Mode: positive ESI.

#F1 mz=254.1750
107.0491 <3>
109.1008 <7> (C8H13+ (C6H11NO3 lost))
111.0799 <3>
121.1014 <3>
123.0797 <2>
135.0801 <7> (C9H11O+ (C5H13NO2 lost))
137.0956 <17> (C9H13O+ (C5H11NO2 lost))
139.0745 <5> (C8H11O2+ (C6H13NO lost))
148.0387 <11>
149.1317 <8> (C11H17+ (C3H7NO3 lost))
150.1354 <5>
151.1116 <4>
151.1476 <6> (C11H19+ (C3H5NO3 lost))
152.1070 <3>
163.0750 <3>
167.1418 <4> (C11H19O+ (C3H5NO2 lost))
176.1507 <3>
177.1267 <16> (C12H17O+ (C2H7NO2 lost))
180.1012 <20> (C10H14NO2+ (C4H10O lost))
181.0849 <3>
191.1434 <3>
193.1578 <15> (C13H21O+ (CH3NO2 lost))
194.1494 <3>
195.1372 <100> (C12H19O2+ (C2H5NO lost))
195.1846 <21>
198.1109 <6> (C10H16NO3+ (C4H8 lost))
218.1622 <8>
219.1378 <6> (C14H19O2+ (H2O + NH3 lost))
222.1469 <4> (C13H20NO2+ (CH4O lost))
223.0969 <3>
224.0997 <5>
226.2162 <4>
236.1614 <15>
236.1994 <4>
237.1478 <15> (C14H21O3+ (NH3 lost))
254.1740 <100> (precursor)
Which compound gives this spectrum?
Ion formula C14H24NO3+; adduct and structure open. Observed at 6.4 min.
Chance of each structure for C14H23NO3 [M+H]+: 2-(2,4-ditert-butyl-5-oxofuran-2-yl)acetamide, CC(C)(C)C1=CC(CC(N)=O)(C(C)(C)C)OC1=O (6%); CC(C)C1C(=O)NC(=O)CC12CCOC(C)(C)C2 (4%); CCCC1C(=O)NC(=O)CC12CCOC(C)(C)C2 (3%); something else (87%)

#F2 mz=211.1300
95.0852 <2>
97.0645 <4>
107.0853 <6> (C8H11+ (C4H8O3 lost))
109.0646 <5> (C7H9O+ (C5H10O2 lost))
109.1008 <5> (C8H13+ (C4H6O3 lost))
111.0802 <2>
113.0593 <3>
115.0751 <5> (C6H11O2+ (C6H8O lost))
119.0852 <7> (C9H11+ (C3H8O3 lost))
121.1007 <4> (C9H13+ (C3H6O3 lost))
123.0800 <12> (C8H11O+ (C4H8O2 lost))
123.1164 <8> (C9H15+ (C3H4O3 lost))
125.0954 <2>
127.0750 <2>
133.1008 <4> (C10H13+ (C2H6O3 lost))
135.0798 <2>
137.0956 <6> (C9H13O+ (C3H6O2 lost))
139.0721 <2>
140.0756 <2>
147.1163 <30> (C11H15+ (CH2O2 + H2O lost))
149.1319 <3>
151.0738 <3>
151.1112 <100> (C10H15O+ (C2H4O2 lost))
153.0906 <5> (C9H13O2+ (C3H6O lost))
155.0802 <2>
157.1008 <1>
164.1065 <4>
165.0905 <2>
165.1268 <15> (C11H17O+ (CH2O2 lost))
169.0858 <2>
169.1217 <3>
175.1111 <14> (C12H15O+ (2 H2O lost))
193.0848 <2>
193.1215 <38> (C12H17O2+ (H2O lost))
193.1688 <2>
211.1316 <36> (precursor)
Best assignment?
Ion formula C12H19O3+; adduct and structure open. Observed at 4.2 min.

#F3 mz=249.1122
99.0440 <6> (C5H7O2+ (C9H10O2 lost))
119.0489 <1>
121.0282 <8> (C7H5O2+ (C7H12O2 lost))
123.0802 <1>
132.1381 <1>
135.0802 <2>
147.0803 <2>
149.0594 <100> (C9H9O2+ (C5H8O2 lost))
161.0957 <1>
175.0750 <17> (C11H11O2+ (C3H6O2 lost))
175.1113 <9> (C12H15O+ (C2H2O3 lost))
179.1062 <2>
189.0906 <18> (C12H13O2+ (C2H4O2 lost))
203.1062 <15> (C13H15O2+ (CH2O2 lost))
207.1372 <1>
221.1166 <13> (C13H17O3+ (CO lost))
231.1011 <6> (C14H15O3+ (H2O lost))
231.1374 <1>
249.1117 <21> (precursor)
What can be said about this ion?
Ion formula C14H17O4+; adduct and structure open. Observed at 5.7 min.

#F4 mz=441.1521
102.0911 <2>
111.0438 <1> (C6H7O2+)
119.0487 <14> (C8H7O+)
123.0412 <2> (C5H8NaO2+)
123.1164 <1>
129.0543 <1> (C6H9O3+)
137.0571 <1> (C6H10NaO2+)
140.1429 <1>
169.0467 <1> (C6H10NaO4+)
181.0829 <2> (C8H14NaO3+)
184.1687 <2>
193.0828 <1> (C9H14NaO3+)
195.0983 <2> (C9H16NaO3+)
197.0777 <1>
211.0939 <1>
235.1296 <2> (C12H20NaO3+)
237.1091 <1> (C11H18NaO4+)
237.1448 <1>
249.1456 <1>
251.1243 <1> (C12H20NaO4+ (C10H6O4 lost))
253.1399 <1>
255.1195 <1> (C11H20NaO5+ (C11H6O3 lost))
265.1063 <1>
283.1155 <1>
287.0881 <1>
293.1707 <1>
295.1509 <1>
305.0986 <16>
309.1655 <2>
325.1615 <2>
353.1924 <2>
367.2068 <1>
381.2243 <1>
423.1395 <2> (C22H24NaO7+ (H2O lost))
441.1501 <100> (precursor)
What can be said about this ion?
C22H26NaO8+; most likely C22H26O8 as [M+Na]+. No structure assigned. Class: Benzene and substituted derivatives. Observed at 5.8 min.
Chance of each structure for C22H26O8 [M+Na]+: Cc1ccc(C(=O)OCC(O)C(O)C(O)C(O)COC(=O)c2ccc(C)cc2)cc1 (in silico) (13%); O=C(Cc1ccccc1)OCC(O)C(O)C(O)C(O)COC(=O)Cc1ccccc1 (3%); something else (84%)

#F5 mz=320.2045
97.0646 <28> (C6H9O+)
99.0438 <16> (C5H7O2+)
99.0803 <9> (C6H11O+)
101.0592 <15> (C5H9O2+)
111.0805 <7> (C7H11O+)
113.0594 <100> (C6H9O2+)
123.0801 <9> (C8H11O+ (C7H19NO5 lost))
127.0748 <25> (C7H11O2+ (C8H19NO4 lost))
133.8268 <5>
134.1711 <6>
139.0747 <9> (C8H11O2+ (C7H19NO4 lost))
139.1105 <6> (C9H15O+ (C6H15NO5 lost))
157.0866 <6> (C8H13O3+ (C7H17NO3 lost))
158.1001 <5>
185.1156 <7> (C10H17O3+ (C5H13NO3 lost))
212.7515 <5>
259.7519 <7>
264.1750 <7>
304.0241 <5>
Best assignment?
C15H30NO6+; most likely C15H26O6 as [M+NH4]+. No structure assigned. Observed at 4.2 min.
Chance of each structure for C15H26O6 [M+NH4]+: CC1(C)OCC(C2OC(C)(C)OC2C2COC(C)(C)O2)O1 (21%); something else (79%)

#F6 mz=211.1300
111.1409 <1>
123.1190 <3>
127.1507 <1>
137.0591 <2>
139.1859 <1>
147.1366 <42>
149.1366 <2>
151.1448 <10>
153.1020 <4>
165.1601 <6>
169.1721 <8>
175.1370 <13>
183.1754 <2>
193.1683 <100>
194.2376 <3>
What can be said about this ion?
No confident match or formula. Observed at 4.2 min.

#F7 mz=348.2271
97.0646 <1>
111.0438 <1>
113.0591 <1> (C6H9O2+)
123.0800 <1> (C8H11O+)
149.0586 <1>
164.1060 <1> (C10H14NO+ (C9H16N2O2 lost))
177.0901 <1> (C11H13O2+ (C8H17N3O lost))
180.0773 <1>
181.0967 <1> (C9H13N2O2+ (C10H17NO lost))
209.1276 <3> (C11H17N2O2+ (C8H13NO lost))
222.1229 <2> (C11H16N3O2+ (C8H14O lost))
246.1567 <1>
247.1518 <1>
248.1701 <1>
264.1334 <8> (C13H18N3O3+ (C6H12 lost))
264.1700 <4> (C14H22N3O2+ (C5H8O lost))
265.1538 <5> (C14H21N2O3+ (C5H9N lost))
274.1544 <7> (C15H20N3O2+ (C4H10O lost))
277.1764 <2>
278.1798 <3>
292.2012 <15> (C16H26N3O2+ (C3H4O lost))
293.1844 <1> (C16H25N2O3+ (C3H5N lost))
312.1949 <1>
330.2174 <15> (C19H28N3O2+ (H2O lost))
348.2273 <100> (precursor)
Identity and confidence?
C19H30N3O3+; most likely C19H29N3O3 as [M+H]+. No structure assigned. Observed at 6.7 min.

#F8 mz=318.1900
95.0853 <6> (C7H11+)
97.0646 <45> (C6H9O+)
99.0438 <100> (C5H7O2+)
101.0593 <11> (C5H9O2+)
106.8915 <4>
113.0590 <7> (C6H9O2+)
115.0751 <34> (C6H11O2+)
157.0857 <14> (C8H13O3+ (C7H15NO3 lost))
167.9390 <4>
208.1812 <5>
225.0545 <5>
225.8316 <4>
239.0798 <5>
249.0598 <4>
Which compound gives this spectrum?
C15H28NO6+; most likely C15H24O6 as [M+NH4]+. No structure assigned. Observed at 1.4 min.

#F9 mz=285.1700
93.0697 <7> (C7H9+ (C8H16O5 lost))
95.0853 <12> (C7H11+ (C8H14O5 lost))
107.0852 <14> (C8H11+ (C7H14O5 lost))
109.0645 <10> (C7H9O+ (C8H16O4 lost))
109.1009 <9> (C8H13+ (C7H12O5 lost))
119.0852 <8> (C9H11+ (C6H14O5 lost))
121.1008 <13> (C9H13+ (C6H12O5 lost))
123.0800 <12> (C8H11O+ (C7H14O4 lost))
133.1006 <6> (C10H13+ (C5H12O5 lost))
135.1163 <7> (C10H15+ (C5H10O5 lost))
137.0592 <27> (C8H9O2+ (C7H16O3 lost))
149.1318 <7> (C11H17+ (C4H8O5 lost))
151.0748 <31> (C9H11O2+ (C6H14O3 lost))
151.1476 <31> (C11H19+ (C4H6O5 lost))
153.0905 <9> (C9H13O2+ (C6H12O3 lost))
155.0697 <14> (C8H11O3+ (C7H14O2 lost))
161.1320 <6> (C12H17+ (C3H8O5 lost))
165.0540 <8>
165.0904 <25> (C10H13O2+ (C5H12O3 lost))
169.0853 <11> (C9H13O3+ (C6H12O2 lost))
175.1474 <15> (C13H19+ (C2H6O5 lost))
179.0695 <10>
179.1060 <7> (C11H15O2+ (C4H10O3 lost))
183.0645 <25> (C9H11O4+ (C6H14O lost))
193.0852 <8>
197.0801 <25> (C10H13O4+ (C5H12O lost))
203.1423 <10> (C14H19O+ (CH6O4 lost))
207.1371 <8> (C13H19O2+ (C2H6O3 lost))
211.0957 <9> (C11H15O4+ (C4H10O lost))
211.1684 <19> (C13H23O2+ (C2H2O3 lost))
221.1526 <21> (C14H21O2+ (CH2O2 + H2O lost))
223.1683 <9> (C14H23O2+ (CH2O3 lost))
239.1634 <100> (C14H23O3+ (CH2O2 lost))
249.1476 <11> (C15H21O3+ (2 H2O lost))
267.1579 <46> (C15H23O4+ (H2O lost))
285.1681 <57> (precursor)
Annotation?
Ion formula C15H25O5+; adduct and structure open. Observed at 2.8 min.

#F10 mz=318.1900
97.0646 <46> (C6H9O+)
99.0438 <100> (C5H7O2+)
101.0596 <10> (C5H9O2+)
110.1088 <4>
110.1446 <4>
113.0592 <8> (C6H9O2+)
113.1159 <3>
115.0750 <34> (C6H11O2+)
137.0951 <5> (C9H13O+ (C6H15NO5 lost))
145.0485 <5> (C6H9O4+ (C9H19NO2 lost))
157.0854 <36> (C8H13O3+ (C7H15NO3 lost))
169.0865 <7> (C9H13O3+ (C6H15NO3 lost))
228.9651 <4>
318.1883 <14> (precursor)
Best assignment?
C15H28NO6+; most likely C15H24O6 as [M+NH4]+. No structure assigned. Observed at 2.4 min.

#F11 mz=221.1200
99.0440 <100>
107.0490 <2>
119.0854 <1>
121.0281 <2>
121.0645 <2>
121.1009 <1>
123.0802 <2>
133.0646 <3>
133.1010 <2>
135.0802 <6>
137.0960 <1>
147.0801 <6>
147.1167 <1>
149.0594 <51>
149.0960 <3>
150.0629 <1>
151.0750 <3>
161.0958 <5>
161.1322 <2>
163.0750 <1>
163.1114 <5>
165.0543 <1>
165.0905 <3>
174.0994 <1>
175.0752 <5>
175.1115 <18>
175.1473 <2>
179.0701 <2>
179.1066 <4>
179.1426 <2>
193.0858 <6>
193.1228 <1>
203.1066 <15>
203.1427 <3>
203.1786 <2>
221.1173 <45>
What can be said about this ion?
Unassigned. Observed at 6.4 min.

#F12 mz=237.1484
95.0854 <1>
97.0646 <1>
107.0853 <2>
109.1010 <3>
113.0595 <1>
115.0752 <10> (C6H11O2+ (C8H10O lost))
121.0281 <3>
121.1010 <3>
123.0803 <2>
123.1166 <3>
135.0801 <2>
135.1165 <2>
137.0958 <2>
149.0594 <61> (C9H9O2+ (C5H12O lost))
149.1325 <1>
161.0958 <2>
161.1322 <2>
163.0750 <1>
163.1112 <2>
163.1478 <9> (C12H19+ (C2H2O3 lost))
175.1114 <2>
177.1270 <3>
177.1634 <2>
179.1062 <3>
179.1426 <3>
181.1216 <1>
191.1062 <2>
191.1427 <1>
191.1790 <2>
195.1375 <1>
201.1270 <2>
201.1631 <2>
219.0950 <2>
219.1374 <100> (C14H19O2+ (H2O lost))
219.1752 <7>
237.1479 <26> (precursor)
Best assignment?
Ion formula C14H21O3+; adduct and structure open. Class: Organooxygen compounds. Observed at 6.3 min.

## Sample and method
Source: Homo sapiens
Instrument: LTQ Orbitrap Velos
Sample: treatment: icMERS-CoV infection; time: 36 h; material: primary lung fibroblasts; method: lipidomics LC-MS/MS, HSST3 column, positive mode
Dataset: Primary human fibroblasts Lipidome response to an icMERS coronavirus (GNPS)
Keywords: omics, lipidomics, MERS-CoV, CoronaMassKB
